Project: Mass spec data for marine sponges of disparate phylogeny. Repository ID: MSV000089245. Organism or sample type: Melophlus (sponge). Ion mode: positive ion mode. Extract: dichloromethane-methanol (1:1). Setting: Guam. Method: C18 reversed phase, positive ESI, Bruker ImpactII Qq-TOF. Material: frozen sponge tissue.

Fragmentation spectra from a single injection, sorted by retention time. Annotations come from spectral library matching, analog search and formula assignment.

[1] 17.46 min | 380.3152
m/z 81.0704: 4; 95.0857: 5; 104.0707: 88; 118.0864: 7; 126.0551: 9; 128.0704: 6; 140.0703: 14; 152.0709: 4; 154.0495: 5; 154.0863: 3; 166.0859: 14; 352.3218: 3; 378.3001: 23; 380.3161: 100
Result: C23H42NO3+; most likely C23H41NO3 as [M+H]+. No structure assigned. Class: Pyrrolidines.
Peak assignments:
  81.0704 C6H9+
  95.0857 C7H11+
  104.0707 C4H10NO2+
  118.0864 C5H12NO2+
  126.0551 C6H8NO2+
  128.0704 C6H10NO2+
  140.0703 C7H10NO2+
  152.0709 C8H10NO2+
  154.0495 C7H8NO3+
  166.0859 C9H12NO2+
  380.3161 C23H42NO3+ (precursor)
Chance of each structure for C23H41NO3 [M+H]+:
  CCCCC(C)CCCCCCCCCCC(O)=C1C(=O)C(C)N(C)C1=O, p=0.35
  CCC(C)CC(C)CCCCCCCCCCC(O)=C1C(=O)CN(C)C1=O, p=0.04
  CC(C)CCC(C)CCCCCCCCCCC(O)=C1C(=O)CN(C)C1=O, p=0.04
  not listed, p=0.57

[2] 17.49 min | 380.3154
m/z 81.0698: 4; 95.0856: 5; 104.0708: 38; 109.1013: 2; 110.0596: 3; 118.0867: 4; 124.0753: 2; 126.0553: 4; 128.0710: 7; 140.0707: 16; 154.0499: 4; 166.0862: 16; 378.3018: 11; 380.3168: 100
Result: C23H42NO3+; most likely C23H41NO3 as [M+H]+. No structure assigned. Class: Pyrrolidines.
Peak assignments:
  81.0698 C6H9+
  95.0856 C7H11+
  104.0708 C4H10NO2+
  109.1013 C8H13+
  110.0596 C6H8NO+
  118.0867 C5H12NO2+
  124.0753 C7H10NO+
  126.0553 C6H8NO2+
  128.0710 C6H10NO2+
  140.0707 C7H10NO2+
  154.0499 C7H8NO3+
  166.0862 C9H12NO2+
  380.3168 C23H42NO3+ (precursor)
Chance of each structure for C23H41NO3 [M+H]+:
  CCCCC(C)CCCCCCCCCCC(O)=C1C(=O)C(C)N(C)C1=O, p=0.35
  CCC(C)CC(C)CCCCCCCCCCC(O)=C1C(=O)CN(C)C1=O, p=0.04
  CC(C)CCC(C)CCCCCCCCCCC(O)=C1C(=O)CN(C)C1=O, p=0.04
  not listed, p=0.57

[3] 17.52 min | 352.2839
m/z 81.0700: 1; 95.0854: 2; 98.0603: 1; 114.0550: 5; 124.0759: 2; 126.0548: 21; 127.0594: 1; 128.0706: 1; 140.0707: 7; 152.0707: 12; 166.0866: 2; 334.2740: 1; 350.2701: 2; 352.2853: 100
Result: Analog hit: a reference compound | CCCCCCCCCCCCCC(=O)c1c(O)c(C)n(C)c1O | [M+H]+ | delta +14.0157 | +CH2. Formula C21H37NO3, [M+H]+. Suggests one more CH2 (methylated form or homolog). The formula is firmer than the structure.
Peak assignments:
  81.0700 C6H9+
  95.0854 C7H11+
  98.0603 C5H8NO+
  114.0550 C5H8NO2+
  124.0759 C7H10NO+
  126.0548 C6H8NO2+
  128.0706 C6H10NO2+
  140.0707 C7H10NO2+
  152.0707 C8H10NO2+
  166.0866 C9H12NO2+
  334.2740 C21H36NO2+
  352.2853 C21H38NO3+ (precursor)

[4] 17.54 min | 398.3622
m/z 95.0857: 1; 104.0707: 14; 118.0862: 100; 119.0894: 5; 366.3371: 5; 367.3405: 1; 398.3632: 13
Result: Ion formula C24H48NO3+; adduct and structure open. Class: Carboxylic acids and derivatives.
Peak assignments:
  104.0707 C4H10NO2+
  118.0862 C5H12NO2+
  366.3371 C23H44NO2+
  398.3632 C24H48NO3+ (precursor)

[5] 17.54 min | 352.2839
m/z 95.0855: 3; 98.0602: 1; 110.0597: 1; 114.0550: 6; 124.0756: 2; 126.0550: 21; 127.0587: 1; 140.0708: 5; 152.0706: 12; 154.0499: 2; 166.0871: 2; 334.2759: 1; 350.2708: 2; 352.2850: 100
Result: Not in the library, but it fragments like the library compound (CCCCCCCCCCCCCC(=O)c1c(O)c(C)n(C)c1O) offset by +14.0157 = +CH2. Likely C21H37NO3, observed as [M+H]+. Likely change: one more CH2 (methylated form or homolog).
Peak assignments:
  95.0855 C7H11+
  98.0602 C5H8NO+
  110.0597 C6H8NO+
  114.0550 C5H8NO2+
  124.0756 C7H10NO+
  126.0550 C6H8NO2+
  140.0708 C7H10NO2+
  152.0706 C8H10NO2+
  154.0499 C7H8NO3+
  352.2850 C21H38NO3+ (precursor)

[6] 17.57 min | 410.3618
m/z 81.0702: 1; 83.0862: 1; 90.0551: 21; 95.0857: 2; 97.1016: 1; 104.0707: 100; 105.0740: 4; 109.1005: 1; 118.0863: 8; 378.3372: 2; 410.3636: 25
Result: Best ion formula, uncertain: C25H48NO3+.
Peak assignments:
  90.0551 C3H8NO2+
  104.0707 C4H10NO2+
  118.0863 C5H12NO2+
  410.3636 C25H48NO3+ (precursor)

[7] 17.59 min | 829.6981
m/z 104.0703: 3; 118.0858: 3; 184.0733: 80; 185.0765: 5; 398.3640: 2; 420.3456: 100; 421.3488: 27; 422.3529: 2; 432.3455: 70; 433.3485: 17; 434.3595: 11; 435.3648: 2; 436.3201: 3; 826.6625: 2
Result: Unassigned.

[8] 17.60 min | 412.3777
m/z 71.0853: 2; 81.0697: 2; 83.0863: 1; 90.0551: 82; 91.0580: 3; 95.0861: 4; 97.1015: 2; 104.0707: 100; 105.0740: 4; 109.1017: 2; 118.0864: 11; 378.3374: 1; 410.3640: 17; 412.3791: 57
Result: Ion formula C25H50NO3+; adduct and structure open. Class: Carboxylic acids and derivatives.
Peak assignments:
  90.0551 C3H8NO2+
  104.0707 C4H10NO2+
  118.0864 C5H12NO2+
  412.3791 C25H50NO3+ (precursor)

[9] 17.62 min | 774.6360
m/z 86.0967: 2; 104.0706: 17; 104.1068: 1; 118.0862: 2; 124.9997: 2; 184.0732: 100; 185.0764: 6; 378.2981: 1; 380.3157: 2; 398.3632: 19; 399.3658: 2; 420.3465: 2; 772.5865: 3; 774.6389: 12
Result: Level 3: PC O-36:1 | C44H88NO7P | [M+H]+.
Peak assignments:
  104.0706 C4H10NO2+
  184.0732 C5H15NO4P+
  398.3632 C24H48NO3+
  774.6389 C44H89NO7P+ (precursor)

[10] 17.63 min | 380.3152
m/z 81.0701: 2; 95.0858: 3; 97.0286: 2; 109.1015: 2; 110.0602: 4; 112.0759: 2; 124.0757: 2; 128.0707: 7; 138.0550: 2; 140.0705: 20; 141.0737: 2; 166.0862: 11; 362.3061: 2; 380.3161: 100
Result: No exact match. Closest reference: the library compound, CCCCCCCCCCCCCCCC(=O)c1c(O)c(C)n(C)c1O ([M+H]+ 366.3003), shifted by +14.0157 (+CH2). That gives C23H41NO3 ([M+H]+). Likely change: one more CH2 (methylated form or homolog). Treat the relationship as a lead only.
Peak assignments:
  81.0701 C6H9+
  95.0858 C7H11+
  97.0286 C5H5O2+
  109.1015 C8H13+
  110.0602 C6H8NO+
  112.0759 C6H10NO+
  124.0757 C7H10NO+
  128.0707 C6H10NO2+
  138.0550 C7H8NO2+
  140.0705 C7H10NO2+
  166.0862 C9H12NO2+
  362.3061 C23H40NO2+
  380.3161 C23H42NO3+ (precursor)

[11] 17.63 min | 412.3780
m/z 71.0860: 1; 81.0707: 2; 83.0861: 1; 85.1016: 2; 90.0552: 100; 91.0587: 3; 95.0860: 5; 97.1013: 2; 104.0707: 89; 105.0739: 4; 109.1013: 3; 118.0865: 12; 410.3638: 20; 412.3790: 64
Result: Ion formula C25H50NO3+; adduct and structure open. Class: Carboxylic acids and derivatives.
Peak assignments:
  90.0552 C3H8NO2+
  95.0860 C7H11+
  104.0707 C4H10NO2+
  118.0865 C5H12NO2+
  412.3790 C25H50NO3+ (precursor)

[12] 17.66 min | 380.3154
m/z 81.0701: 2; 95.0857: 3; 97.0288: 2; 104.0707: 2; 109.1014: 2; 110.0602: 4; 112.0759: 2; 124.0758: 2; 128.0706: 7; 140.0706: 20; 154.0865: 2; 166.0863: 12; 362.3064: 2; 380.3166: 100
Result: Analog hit: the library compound | CCCCCCCCCCCCCCCC(=O)c1c(O)c(C)n(C)c1O | [M+H]+ | delta +14.0157 | +CH2. Formula C23H41NO3, [M+H]+. Suggests one more CH2 (methylated form or homolog). The scaffold is a hypothesis.
Peak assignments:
  81.0701 C6H9+
  95.0857 C7H11+
  97.0288 C5H5O2+
  109.1014 C8H13+
  110.0602 C6H8NO+
  112.0759 C6H10NO+
  124.0758 C7H10NO+
  128.0706 C6H10NO2+
  140.0706 C7H10NO2+
  154.0865 C8H12NO2+
  166.0863 C9H12NO2+
  380.3166 C23H42NO3+ (precursor)

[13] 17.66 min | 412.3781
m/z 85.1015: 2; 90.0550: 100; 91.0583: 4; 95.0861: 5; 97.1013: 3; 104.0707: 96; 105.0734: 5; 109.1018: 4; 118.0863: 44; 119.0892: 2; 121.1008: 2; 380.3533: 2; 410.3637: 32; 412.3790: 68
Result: Ion formula C25H50NO3+; adduct and structure open. Class: Carboxylic acids and derivatives.
Peak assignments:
  90.0550 C3H8NO2+
  95.0861 C7H11+
  104.0707 C4H10NO2+
  118.0863 C5H12NO2+
  412.3790 C25H50NO3+ (precursor)

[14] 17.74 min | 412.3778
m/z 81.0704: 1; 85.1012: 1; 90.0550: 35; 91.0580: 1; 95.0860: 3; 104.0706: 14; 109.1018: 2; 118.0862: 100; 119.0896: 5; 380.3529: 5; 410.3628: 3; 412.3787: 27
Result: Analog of FA 22:1 amide of valine; mass difference -26.0157, -C2H2. Ion C25H50NO3+, neutral C25H49NO3. Probably C2H2 fewer; the site is not known. The link is tentative.
Peak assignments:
  81.0704 C6H9+
  85.1012 C6H13+
  90.0550 C3H8NO2+
  95.0860 C7H11+
  109.1018 C8H13+
  118.0862 C5H12NO2+
  412.3787 C25H50NO3+ (precursor)

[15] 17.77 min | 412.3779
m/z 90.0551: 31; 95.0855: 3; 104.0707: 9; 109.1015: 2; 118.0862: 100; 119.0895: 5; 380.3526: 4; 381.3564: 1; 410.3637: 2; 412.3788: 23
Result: Ion formula C25H50NO3+; adduct and structure open. Class: Carboxylic acids and derivatives.
Peak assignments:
  90.0551 C3H8NO2+
  104.0707 C4H10NO2+
  118.0862 C5H12NO2+
  380.3526 C24H46NO2+
  412.3788 C25H50NO3+ (precursor)

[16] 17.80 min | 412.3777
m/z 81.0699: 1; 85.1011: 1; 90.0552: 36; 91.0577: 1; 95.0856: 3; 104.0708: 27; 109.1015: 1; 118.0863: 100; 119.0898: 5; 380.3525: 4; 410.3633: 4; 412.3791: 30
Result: Level 3: related to FA 22:1 amide of valine, with -C2H2 (-26.0157 Da). Likely C25H49NO3, observed as [M+H]+. Most simply C2H2 fewer, position undetermined. The scaffold is a hypothesis.
Peak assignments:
  81.0699 C6H9+
  85.1011 C6H13+
  90.0552 C3H8NO2+
  95.0856 C7H11+
  109.1015 C8H13+
  118.0863 C5H12NO2+
  412.3791 C25H50NO3+ (precursor)

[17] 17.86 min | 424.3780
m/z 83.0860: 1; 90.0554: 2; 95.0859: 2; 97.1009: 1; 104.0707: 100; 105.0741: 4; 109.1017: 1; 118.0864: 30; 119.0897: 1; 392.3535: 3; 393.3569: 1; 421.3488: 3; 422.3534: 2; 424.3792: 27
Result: Best ion formula, uncertain: C26H50NO3+. Class: Carboxylic acids and derivatives.
Peak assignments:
  104.0707 C4H10NO2+
  118.0864 C5H12NO2+
  424.3792 C26H50NO3+ (precursor)

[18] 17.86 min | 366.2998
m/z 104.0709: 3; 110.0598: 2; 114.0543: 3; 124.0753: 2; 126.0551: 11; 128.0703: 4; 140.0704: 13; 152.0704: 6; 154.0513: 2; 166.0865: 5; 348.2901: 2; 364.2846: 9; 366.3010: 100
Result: [M+H]+ of C22H39NO3; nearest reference CCCCCCCCCCCCCCCC(=O)c1c(O)c(C)n(C)c1O, or a close isomer. The spectrum does not place double bonds or branches.
Peak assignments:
  110.0598 C6H8NO+
  114.0543 C5H8NO2+
  124.0753 C7H10NO+
  126.0551 C6H8NO2+
  128.0703 C6H10NO2+
  140.0704 C7H10NO2+
  152.0704 C8H10NO2+
  166.0865 C9H12NO2+
  348.2901 C22H38NO2+
  366.3010 C22H40NO3+ (precursor)

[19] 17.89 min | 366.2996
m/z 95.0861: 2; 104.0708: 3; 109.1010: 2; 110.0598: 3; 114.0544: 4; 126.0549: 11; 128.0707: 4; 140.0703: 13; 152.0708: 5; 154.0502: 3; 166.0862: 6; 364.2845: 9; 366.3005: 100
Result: Level 3: C22H39NO3 | [M+H]+ | C(CCC)CCCCCCCCCCCC(=O)c1c(O)c(C)n(C)c1O or isomer Chain isomers are possible.
Peak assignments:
  95.0861 C7H11+
  109.1010 C8H13+
  110.0598 C6H8NO+
  114.0544 C5H8NO2+
  126.0549 C6H8NO2+
  128.0707 C6H10NO2+
  140.0703 C7H10NO2+
  152.0708 C8H10NO2+
  166.0862 C9H12NO2+
  366.3005 C22H40NO3+ (precursor)

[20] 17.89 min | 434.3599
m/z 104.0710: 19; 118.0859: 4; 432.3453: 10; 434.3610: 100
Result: C25H49NNaO3+; most likely C25H49NO3 as [M+Na]+. No structure assigned. This ion alone may not settle the call.
Peak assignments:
  104.0710 C4H10NO2+
  118.0859 C5H12NO2+
  434.3610 C25H49NNaO3+ (precursor)

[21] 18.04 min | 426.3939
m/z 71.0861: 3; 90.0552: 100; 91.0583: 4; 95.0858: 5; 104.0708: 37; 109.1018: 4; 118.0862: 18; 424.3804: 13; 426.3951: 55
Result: C26H52NO3+; most likely C26H51NO3 as [M+H]+. No structure assigned. Class: Carboxylic acids and derivatives.
Peak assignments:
  90.0552 C3H8NO2+
  95.0858 C7H11+
  104.0708 C4H10NO2+
  118.0862 C5H12NO2+
  426.3951 C26H52NO3+ (precursor)

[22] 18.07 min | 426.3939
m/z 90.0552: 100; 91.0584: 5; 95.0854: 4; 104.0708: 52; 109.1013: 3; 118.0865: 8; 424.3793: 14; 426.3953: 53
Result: C26H52NO3+; most likely C26H51NO3 as [M+H]+. No structure assigned. Class: Carboxylic acids and derivatives.
Peak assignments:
  90.0552 C3H8NO2+
  104.0708 C4H10NO2+
  118.0865 C5H12NO2+
  426.3953 C26H52NO3+ (precursor)

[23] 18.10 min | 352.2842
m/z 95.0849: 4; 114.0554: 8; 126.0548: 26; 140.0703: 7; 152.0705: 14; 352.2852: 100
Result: C21H38NO3+; most likely C21H37NO3 as [M+H]+. No structure assigned. Class: Pyrrolidines.
Peak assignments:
  95.0849 C7H11+
  114.0554 C5H8NO2+
  126.0548 C6H8NO2+
  140.0703 C7H10NO2+
  152.0705 C8H10NO2+
  352.2852 C21H38NO3+ (precursor)
Chance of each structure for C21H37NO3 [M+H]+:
  CC(C)CCC(C)CCCCCCCCC(O)=C1C(=O)CN(C)C1=O, p=0.10
  3-(1-hydroxyhexadecylidene)-1-methylpyrrolidine-2,4-dione, CCCCCCCCCCCCCCCC(O)=C1C(=O)CN(C)C1=O, p=0.07
  CCC(C)CCCCCCCCCCCC(O)=C1C(=O)CN(C)C1=O, p=0.05
  CC(C)CCCCCCCCCCCCC(O)=C1C(=O)CN(C)C1=O, p=0.03
  not listed, p=0.75

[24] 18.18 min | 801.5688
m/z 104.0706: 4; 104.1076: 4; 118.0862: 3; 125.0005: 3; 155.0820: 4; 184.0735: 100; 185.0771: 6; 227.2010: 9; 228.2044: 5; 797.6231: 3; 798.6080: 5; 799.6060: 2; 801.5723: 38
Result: No confident match or formula.

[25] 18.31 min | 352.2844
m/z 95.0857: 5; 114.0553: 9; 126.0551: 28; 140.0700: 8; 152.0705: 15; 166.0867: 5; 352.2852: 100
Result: C21H38NO3+; most likely C21H37NO3 as [M+H]+. No structure assigned.
Peak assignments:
  95.0857 C7H11+
  114.0553 C5H8NO2+
  126.0551 C6H8NO2+
  140.0700 C7H10NO2+
  152.0705 C8H10NO2+
  166.0867 C9H12NO2+
  352.2852 C21H38NO3+ (precursor)

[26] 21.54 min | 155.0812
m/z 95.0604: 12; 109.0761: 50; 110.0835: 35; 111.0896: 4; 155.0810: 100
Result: Ion formula C7H11N2O2+; adduct and structure open.
Peak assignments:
  95.0604 C5H7N2+
  109.0761 C6H9N2+
  155.0810 C7H11N2O2+ (precursor)

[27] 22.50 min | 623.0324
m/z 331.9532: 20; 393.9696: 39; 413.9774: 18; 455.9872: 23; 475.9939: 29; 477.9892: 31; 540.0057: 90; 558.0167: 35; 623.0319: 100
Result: No confident match or formula.

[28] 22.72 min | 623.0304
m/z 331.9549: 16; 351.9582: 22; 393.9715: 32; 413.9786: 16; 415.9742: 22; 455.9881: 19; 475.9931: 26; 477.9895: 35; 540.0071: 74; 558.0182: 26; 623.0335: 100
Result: No annotation.

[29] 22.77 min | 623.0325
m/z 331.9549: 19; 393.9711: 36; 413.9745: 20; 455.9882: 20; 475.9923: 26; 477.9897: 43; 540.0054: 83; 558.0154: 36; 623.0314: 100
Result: No confident match or formula.

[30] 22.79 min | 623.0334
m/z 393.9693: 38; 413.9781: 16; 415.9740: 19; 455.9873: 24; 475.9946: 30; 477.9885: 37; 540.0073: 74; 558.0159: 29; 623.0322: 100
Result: No confident match or formula.
